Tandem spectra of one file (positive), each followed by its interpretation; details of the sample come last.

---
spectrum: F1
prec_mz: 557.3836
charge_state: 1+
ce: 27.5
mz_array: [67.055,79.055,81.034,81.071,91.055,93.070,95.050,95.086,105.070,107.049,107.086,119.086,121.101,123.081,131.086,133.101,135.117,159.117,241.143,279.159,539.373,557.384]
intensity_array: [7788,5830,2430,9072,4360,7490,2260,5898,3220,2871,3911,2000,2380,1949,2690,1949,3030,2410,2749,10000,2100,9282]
annotation: ["C5H7+","C6H7+","C5H5O+","C6H9+","C7H7+","C7H9+","C6H7O+","C7H11+","C8H9+","C7H7O+","C8H11+","C9H11+","C9H13+","C8H11O+","C10H11+","C10H13+","C10H15+","C12H15+","C13H21O4+","C16H23O4+","C34H51O5+","C34H53O6+ precursor"]
Annotation: The ion is C34H53O6+. (p = 0.97).

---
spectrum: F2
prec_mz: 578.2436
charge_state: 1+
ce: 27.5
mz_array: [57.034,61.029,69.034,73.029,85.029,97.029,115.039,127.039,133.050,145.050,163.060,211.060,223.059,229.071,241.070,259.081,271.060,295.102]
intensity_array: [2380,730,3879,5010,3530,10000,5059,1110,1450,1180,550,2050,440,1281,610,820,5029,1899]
annotation: ["C3H5O+","C2H5O2+","C4H5O+","C3H5O2+","C4H5O2+","C5H5O2+","C5H7O3+","C6H7O3+","C5H9O4+","C6H9O4+","C6H11O5+","C10H11O5+",null,"C10H13O6+","C11H13O6+","C11H15O7+","C15H11O5+","C11H19O9+"]
Annotation: C25H40NO14+; most likely C25H36O14 as [M+NH4]+. No structure assigned. (p = 0.99).

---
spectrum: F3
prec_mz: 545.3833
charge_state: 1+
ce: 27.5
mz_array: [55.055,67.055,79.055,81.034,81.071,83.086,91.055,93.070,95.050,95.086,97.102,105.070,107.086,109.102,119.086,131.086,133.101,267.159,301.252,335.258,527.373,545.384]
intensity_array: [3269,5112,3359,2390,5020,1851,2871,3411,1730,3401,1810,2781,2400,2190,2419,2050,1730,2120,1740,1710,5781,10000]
annotation: ["C4H7+","C5H7+","C6H7+","C5H5O+","C6H9+","C6H11+","C7H7+","C7H9+","C6H7O+","C7H11+","C7H13+","C8H9+","C8H11+","C8H13+","C9H11+","C10H11+","C10H13+","C15H23O4+","C21H33O+","C21H35O3+","C33H51O5+","C33H53O6+ precursor"]
Annotation: The ion is C33H53O6+. (p = 0.94).

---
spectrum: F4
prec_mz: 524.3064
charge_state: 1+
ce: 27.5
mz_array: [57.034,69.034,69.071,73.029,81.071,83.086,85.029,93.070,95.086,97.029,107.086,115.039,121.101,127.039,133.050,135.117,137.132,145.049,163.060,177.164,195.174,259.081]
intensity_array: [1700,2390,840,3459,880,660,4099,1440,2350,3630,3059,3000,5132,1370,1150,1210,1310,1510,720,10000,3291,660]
annotation: ["C3H5O+","C4H5O+","C5H9+","C3H5O2+","C6H9+","C6H11+","C4H5O2+","C7H9+","C7H11+","C5H5O2+","C8H11+","C5H7O3+","C9H13+","C6H7O3+","C5H9O4+","C10H15+","C10H17+","C6H9O4+","C6H11O5+","C13H21+","C13H23O+","C11H15O7+"]
Annotation: C24H46NO11+; most likely C24H42O11 as [M+NH4]+. No structure assigned. (p = 0.96).

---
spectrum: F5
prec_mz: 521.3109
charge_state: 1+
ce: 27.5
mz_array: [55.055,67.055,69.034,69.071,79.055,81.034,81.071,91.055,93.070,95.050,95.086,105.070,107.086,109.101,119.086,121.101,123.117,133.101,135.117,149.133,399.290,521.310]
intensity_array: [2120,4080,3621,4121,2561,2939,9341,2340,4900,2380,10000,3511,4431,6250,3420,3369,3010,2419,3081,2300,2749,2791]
annotation: ["C4H7+","C5H7+","C4H5O+","C5H9+","C6H7+","C5H5O+","C6H9+","C7H7+","C7H9+","C6H7O+","C7H11+","C8H9+","C8H11+","C8H13+","C9H11+","C9H13+","C9H15+","C10H13+","C10H15+","C11H17+","C26H39O3+","C29H45O8+ precursor"]
Annotation: The ion is C29H45O8+. (p = 0.99).

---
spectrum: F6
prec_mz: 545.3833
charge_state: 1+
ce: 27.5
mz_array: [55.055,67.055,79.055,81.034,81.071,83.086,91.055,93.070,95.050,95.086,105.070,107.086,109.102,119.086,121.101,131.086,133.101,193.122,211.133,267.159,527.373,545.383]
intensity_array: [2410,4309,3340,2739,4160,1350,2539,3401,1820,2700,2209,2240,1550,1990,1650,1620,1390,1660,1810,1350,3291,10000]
annotation: ["C4H7+","C5H7+","C6H7+","C5H5O+","C6H9+","C6H11+","C7H7+","C7H9+","C6H7O+","C7H11+","C8H9+","C8H11+","C8H13+","C9H11+","C9H13+","C10H11+","C10H13+","C12H17O2+","C12H19O3+","C15H23O4+","C33H51O5+","C33H53O6+ precursor"]
Annotation: The ion is C33H53O6+. (p = 0.94).

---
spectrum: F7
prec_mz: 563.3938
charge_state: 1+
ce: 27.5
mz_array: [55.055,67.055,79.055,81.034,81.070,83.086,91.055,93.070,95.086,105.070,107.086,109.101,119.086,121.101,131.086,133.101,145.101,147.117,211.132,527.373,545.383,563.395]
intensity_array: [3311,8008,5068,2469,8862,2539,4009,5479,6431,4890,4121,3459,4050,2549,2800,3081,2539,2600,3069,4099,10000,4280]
annotation: ["C4H7+","C5H7+","C6H7+","C5H5O+","C6H9+","C6H11+","C7H7+","C7H9+","C7H11+","C8H9+","C8H11+","C8H13+","C9H11+","C9H13+","C10H11+","C10H13+","C11H13+","C11H15+","C12H19O3+","C33H51O5+","C33H53O6+","C33H55O7+ precursor"]
Annotation: The ion is C33H55O7+. (p = 0.96).

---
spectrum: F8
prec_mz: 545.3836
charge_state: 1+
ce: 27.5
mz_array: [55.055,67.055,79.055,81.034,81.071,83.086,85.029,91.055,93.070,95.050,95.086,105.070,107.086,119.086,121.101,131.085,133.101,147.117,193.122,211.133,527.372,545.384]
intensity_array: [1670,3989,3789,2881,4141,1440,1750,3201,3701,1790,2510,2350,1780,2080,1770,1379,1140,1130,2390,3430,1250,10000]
annotation: ["C4H7+","C5H7+","C6H7+","C5H5O+","C6H9+","C6H11+","C4H5O2+","C7H7+","C7H9+","C6H7O+","C7H11+","C8H9+","C8H11+","C9H11+","C9H13+","C10H11+","C10H13+","C11H15+","C12H17O2+","C12H19O3+","C33H51O5+","C33H53O6+ precursor"]
Annotation: The ion is C33H53O6+. (p = 0.94).

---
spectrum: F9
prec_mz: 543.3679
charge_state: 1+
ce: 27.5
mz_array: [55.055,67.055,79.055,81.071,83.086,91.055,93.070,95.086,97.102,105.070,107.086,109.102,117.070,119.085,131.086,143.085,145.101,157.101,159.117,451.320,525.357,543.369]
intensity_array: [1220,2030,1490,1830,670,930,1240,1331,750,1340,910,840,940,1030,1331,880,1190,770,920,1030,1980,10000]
annotation: ["C4H7+","C5H7+","C6H7+","C6H9+","C6H11+","C7H7+","C7H9+","C7H11+","C7H13+","C8H9+","C8H11+","C8H13+","C9H9+","C9H11+","C10H11+","C11H11+","C11H13+","C12H13+","C12H15+","C30H43O3+","C33H49O5+","C33H51O6+ precursor"]
Annotation: The ion is C33H51O6+. (p = 0.98).

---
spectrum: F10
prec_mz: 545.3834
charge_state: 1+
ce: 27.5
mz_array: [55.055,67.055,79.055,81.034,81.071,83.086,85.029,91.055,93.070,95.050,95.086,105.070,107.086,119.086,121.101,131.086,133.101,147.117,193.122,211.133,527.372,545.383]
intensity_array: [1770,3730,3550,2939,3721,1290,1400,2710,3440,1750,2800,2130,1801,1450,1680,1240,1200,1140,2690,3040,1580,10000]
annotation: ["C4H7+","C5H7+","C6H7+","C5H5O+","C6H9+","C6H11+","C4H5O2+","C7H7+","C7H9+","C6H7O+","C7H11+","C8H9+","C8H11+","C9H11+","C9H13+","C10H11+","C10H13+","C11H15+","C12H17O2+","C12H19O3+","C33H51O5+","C33H53O6+ precursor"]
Annotation: The ion is C33H53O6+. (p = 0.94).

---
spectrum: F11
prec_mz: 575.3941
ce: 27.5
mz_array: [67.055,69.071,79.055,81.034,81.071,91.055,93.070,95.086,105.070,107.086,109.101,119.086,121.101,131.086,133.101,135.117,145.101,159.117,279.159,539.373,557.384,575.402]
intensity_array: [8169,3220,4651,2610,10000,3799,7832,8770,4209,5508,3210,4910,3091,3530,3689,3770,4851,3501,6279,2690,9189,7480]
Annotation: Unknown.

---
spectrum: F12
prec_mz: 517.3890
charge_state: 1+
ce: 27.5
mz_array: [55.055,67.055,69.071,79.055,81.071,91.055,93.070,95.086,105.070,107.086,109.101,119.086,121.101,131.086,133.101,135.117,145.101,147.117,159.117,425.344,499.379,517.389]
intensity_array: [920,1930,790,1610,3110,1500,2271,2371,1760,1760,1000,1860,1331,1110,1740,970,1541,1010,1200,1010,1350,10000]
annotation: ["C4H7+","C5H7+","C5H9+","C6H7+","C6H9+","C7H7+","C7H9+","C7H11+","C8H9+","C8H11+","C8H13+","C9H11+","C9H13+","C10H11+","C10H13+","C10H15+","C11H13+","C11H15+","C12H15+","C29H45O2+","C32H51O4+","C32H53O5+ precursor"]
Annotation: The ion is C32H53O5+. (p = 0.98).

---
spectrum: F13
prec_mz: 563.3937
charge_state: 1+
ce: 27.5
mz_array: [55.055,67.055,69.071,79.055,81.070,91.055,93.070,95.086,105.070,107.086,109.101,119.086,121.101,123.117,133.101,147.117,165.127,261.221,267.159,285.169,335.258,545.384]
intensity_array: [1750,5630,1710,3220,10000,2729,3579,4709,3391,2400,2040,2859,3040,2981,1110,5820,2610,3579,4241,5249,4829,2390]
annotation: ["C4H7+","C5H7+","C5H9+","C6H7+","C6H9+","C7H7+","C7H9+","C7H11+","C8H9+","C8H11+","C8H13+","C9H11+","C9H13+","C9H15+","C10H13+","C11H15+","C11H17O+","C18H29O+","C15H23O4+","C15H25O5+","C21H35O3+","C33H53O6+"]
Annotation: The ion is C33H55O7+. (p = 0.98).

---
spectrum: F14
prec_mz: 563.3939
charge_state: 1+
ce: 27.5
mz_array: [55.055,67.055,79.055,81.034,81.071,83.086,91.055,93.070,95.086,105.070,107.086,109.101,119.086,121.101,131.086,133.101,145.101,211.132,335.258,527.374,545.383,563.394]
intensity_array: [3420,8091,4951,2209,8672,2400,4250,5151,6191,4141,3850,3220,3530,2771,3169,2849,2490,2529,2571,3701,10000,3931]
annotation: ["C4H7+","C5H7+","C6H7+","C5H5O+","C6H9+","C6H11+","C7H7+","C7H9+","C7H11+","C8H9+","C8H11+","C8H13+","C9H11+","C9H13+","C10H11+","C10H13+","C11H13+",null,"C21H35O3+","C33H51O5+","C33H53O6+","C33H55O7+ precursor"]
Annotation: The ion is C33H55O7+. (p = 0.96).

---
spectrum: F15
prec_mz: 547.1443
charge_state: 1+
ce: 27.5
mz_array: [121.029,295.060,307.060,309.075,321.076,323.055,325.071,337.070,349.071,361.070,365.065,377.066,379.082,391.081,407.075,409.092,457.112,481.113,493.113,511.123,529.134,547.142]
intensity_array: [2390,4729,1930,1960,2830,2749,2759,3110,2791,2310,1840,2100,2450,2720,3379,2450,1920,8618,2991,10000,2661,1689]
annotation: ["C7H5O2+","C17H11O5+","C18H11O5+","C18H13O5+","C19H13O5+","C18H11O6+","C18H13O6+","C19H13O6+","C20H13O6+",null,"C20H13O7+",null,"C21H15O7+",null,null,"C22H17O8+","C23H21O10+","C25H21O10+","C26H21O10+","C26H23O11+","C26H25O12+","C26H27O13+ precursor"]
Annotation: The ion is C26H27O13+. (p = 1.00).
Structure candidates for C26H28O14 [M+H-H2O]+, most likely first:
Schaftoside, O=c1cc(-c2ccc(O)cc2)oc2c(C3OCC(O)C(O)C3O)c(O)c(C3OC(CO)C(O)C(O)C3O)c(O)c12 0.15
Isoschaftoside, O=c1cc(-c2ccc(O)cc2)oc2c(C3OC(CO)C(O)C(O)C3O)c(O)c(C3OCC(O)C(O)C3O)c(O)c12 0.06
Apigenin 6-C-glucoside 8-C-arabinoside, O=c1cc(-c2ccc(O)cc2)oc2c(C3OC(CO)C(O)C3O)c(O)c(C3OC(CO)C(O)C(O)C3O)c(O)c12 0.04
other 0.75

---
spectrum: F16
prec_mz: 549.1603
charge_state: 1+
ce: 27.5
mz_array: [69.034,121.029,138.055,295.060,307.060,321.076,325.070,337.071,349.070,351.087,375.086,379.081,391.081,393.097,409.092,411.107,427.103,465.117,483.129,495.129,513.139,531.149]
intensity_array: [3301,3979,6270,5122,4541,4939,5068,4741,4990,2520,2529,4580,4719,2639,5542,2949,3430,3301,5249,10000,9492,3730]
annotation: ["C4H5O+","C7H5O2+",null,"C17H11O5+","C18H11O5+","C19H13O5+","C18H13O6+","C19H13O6+",null,"C20H15O6+",null,null,null,null,null,"C22H19O8+","C22H19O9+","C25H21O9+","C25H23O10+","C26H23O10+","C26H25O11+","C26H27O12+"]
Annotation: C26H29O13+; most likely C26H28O13 as [M+H]+. No structure assigned. Class: Flavonoids. (p = 0.95).

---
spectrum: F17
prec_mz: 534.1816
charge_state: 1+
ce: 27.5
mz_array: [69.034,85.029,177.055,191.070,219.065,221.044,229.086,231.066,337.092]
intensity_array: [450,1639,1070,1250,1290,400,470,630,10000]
annotation: ["C4H5O+","C4H5O2+","C10H9O3+","C11H11O3+","C12H11O4+","C11H9O5+","C14H13O3+","C13H11O4+","C16H17O8+"]
Annotation: C22H32NO14+; most likely C22H28O14 as [M+NH4]+. No structure assigned. (p = 0.99).

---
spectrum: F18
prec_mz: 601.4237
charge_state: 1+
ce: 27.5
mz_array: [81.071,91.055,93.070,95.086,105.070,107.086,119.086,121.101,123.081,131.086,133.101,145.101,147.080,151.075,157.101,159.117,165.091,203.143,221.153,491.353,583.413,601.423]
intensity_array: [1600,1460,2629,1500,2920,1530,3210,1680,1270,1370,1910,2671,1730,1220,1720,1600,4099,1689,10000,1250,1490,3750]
annotation: ["C6H9+","C7H7+","C7H9+","C7H11+","C8H9+","C8H11+","C9H11+","C9H13+","C8H11O+","C10H11+","C10H13+","C11H13+","C10H11O+","C9H11O2+","C12H13+","C12H15+","C10H13O2+","C14H19O+","C14H21O2+","C33H47O3+",null,"C40H57O4+ precursor"]
Annotation: The ion is C40H57O4+. (p = 1.00).

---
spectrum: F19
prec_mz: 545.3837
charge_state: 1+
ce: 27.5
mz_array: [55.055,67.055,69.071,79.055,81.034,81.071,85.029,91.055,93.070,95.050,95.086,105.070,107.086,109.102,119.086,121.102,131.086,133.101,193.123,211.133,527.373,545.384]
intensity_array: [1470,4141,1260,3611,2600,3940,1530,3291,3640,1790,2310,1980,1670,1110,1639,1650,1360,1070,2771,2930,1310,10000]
annotation: ["C4H7+","C5H7+","C5H9+","C6H7+","C5H5O+","C6H9+","C4H5O2+","C7H7+","C7H9+","C6H7O+","C7H11+","C8H9+","C8H11+","C8H13+","C9H11+","C9H13+","C10H11+","C10H13+","C12H17O2+","C12H19O3+","C33H51O5+","C33H53O6+ precursor"]
Annotation: The ion is C33H53O6+. (p = 0.94).

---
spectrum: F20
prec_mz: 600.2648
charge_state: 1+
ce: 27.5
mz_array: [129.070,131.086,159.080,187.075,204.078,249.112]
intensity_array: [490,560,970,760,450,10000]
annotation: ["C10H9+","C10H11+","C11H11O+","C12H11O2+",null,"C14H17O4+"]
Annotation: C28H42NO13+; most likely C28H38O13 as [M+NH4]+. No structure assigned. (p = 1.00).
Structure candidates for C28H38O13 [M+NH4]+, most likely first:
Lyoniresinol 9'-glucoside, COc1cc(C2c3c(cc(OC)c(O)c3OC)CC(CO)C2COC2OC(CO)C(O)C(O)C2O)cc(OC)c1O 0.26
Lyoniresinol 9-glucoside, COc1cc(C2c3c(cc(OC)c(O)c3OC)CC(COC3OC(CO)C(O)C(O)C3O)C2CO)cc(OC)c1O 0.07
other 0.67

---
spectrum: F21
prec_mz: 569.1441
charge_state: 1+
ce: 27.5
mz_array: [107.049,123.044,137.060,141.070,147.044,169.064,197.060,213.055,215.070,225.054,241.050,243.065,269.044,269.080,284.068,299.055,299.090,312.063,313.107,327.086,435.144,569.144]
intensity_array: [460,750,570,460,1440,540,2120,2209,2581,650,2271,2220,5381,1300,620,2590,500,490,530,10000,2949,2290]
annotation: ["C7H7O+","C7H7O2+","C8H9O2+","C11H9+","C9H7O2+","C12H9O+","C13H9O2+","C13H9O3+","C13H11O3+","C14H9O3+","C14H9O4+","C14H11O4+","C15H9O5+",null,null,"C16H11O6+",null,null,"C18H17O5+","C18H15O6+",null,"C32H25O10+ precursor"]
Annotation: C32H25O10+; most likely C32H24O10 as [M+H]+. No structure assigned. (p = 0.82).

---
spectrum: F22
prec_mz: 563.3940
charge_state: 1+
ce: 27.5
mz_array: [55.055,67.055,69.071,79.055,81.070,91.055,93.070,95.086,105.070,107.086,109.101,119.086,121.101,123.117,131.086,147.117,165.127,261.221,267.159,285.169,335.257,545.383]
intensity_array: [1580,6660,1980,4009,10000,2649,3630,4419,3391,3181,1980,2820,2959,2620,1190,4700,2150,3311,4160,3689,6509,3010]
annotation: ["C4H7+","C5H7+","C5H9+","C6H7+","C6H9+","C7H7+","C7H9+","C7H11+","C8H9+","C8H11+","C8H13+","C9H11+","C9H13+","C9H15+","C10H11+","C11H15+","C11H17O+","C18H29O+","C15H23O4+","C15H25O5+","C21H35O3+","C33H53O6+"]
Annotation: The ion is C33H55O7+. (p = 0.98).

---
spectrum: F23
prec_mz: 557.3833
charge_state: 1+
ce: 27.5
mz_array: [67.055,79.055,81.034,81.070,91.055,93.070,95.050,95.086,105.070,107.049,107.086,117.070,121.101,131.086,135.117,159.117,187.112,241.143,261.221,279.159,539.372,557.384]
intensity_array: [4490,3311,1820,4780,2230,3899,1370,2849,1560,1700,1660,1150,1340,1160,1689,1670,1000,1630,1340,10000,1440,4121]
annotation: ["C5H7+","C6H7+","C5H5O+","C6H9+","C7H7+","C7H9+","C6H7O+","C7H11+","C8H9+","C7H7O+","C8H11+","C9H9+","C9H13+","C10H11+","C10H15+","C12H15+","C13H15O+","C13H21O4+","C18H29O+","C16H23O4+","C34H51O5+","C34H53O6+ precursor"]
Annotation: The ion is C34H53O6+. (p = 0.97).

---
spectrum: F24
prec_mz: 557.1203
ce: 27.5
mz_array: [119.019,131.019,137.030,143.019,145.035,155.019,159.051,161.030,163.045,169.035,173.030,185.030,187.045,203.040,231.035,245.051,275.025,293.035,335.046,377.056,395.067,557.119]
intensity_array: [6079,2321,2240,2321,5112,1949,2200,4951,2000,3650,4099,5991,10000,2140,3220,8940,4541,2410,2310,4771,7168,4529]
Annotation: Not annotated.

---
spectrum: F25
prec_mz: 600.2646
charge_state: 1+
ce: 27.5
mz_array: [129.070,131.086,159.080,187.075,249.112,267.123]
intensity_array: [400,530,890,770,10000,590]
annotation: ["C10H9+","C10H11+","C11H11O+","C12H11O2+","C14H17O4+","C14H19O5+"]
Annotation: C28H42NO13+; most likely C28H38O13 as [M+NH4]+. No structure assigned. (p = 1.00).
Structure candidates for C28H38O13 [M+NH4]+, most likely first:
Lyoniresinol 9'-glucoside, COc1cc(C2c3c(cc(OC)c(O)c3OC)CC(CO)C2COC2OC(CO)C(O)C(O)C2O)cc(OC)c1O 0.26
Lyoniresinol 9-glucoside, COc1cc(C2c3c(cc(OC)c(O)c3OC)CC(COC3OC(CO)C(O)C(O)C3O)C2CO)cc(OC)c1O 0.07
other 0.67

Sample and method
Source given for the study: Lespedeza thunbergii subsp. Formosa
MS platform: Q Exactive
Data set: Reference metabolome of Lespedeza thunbergii subsp. Formosa, several tissues, redundant spectra removed
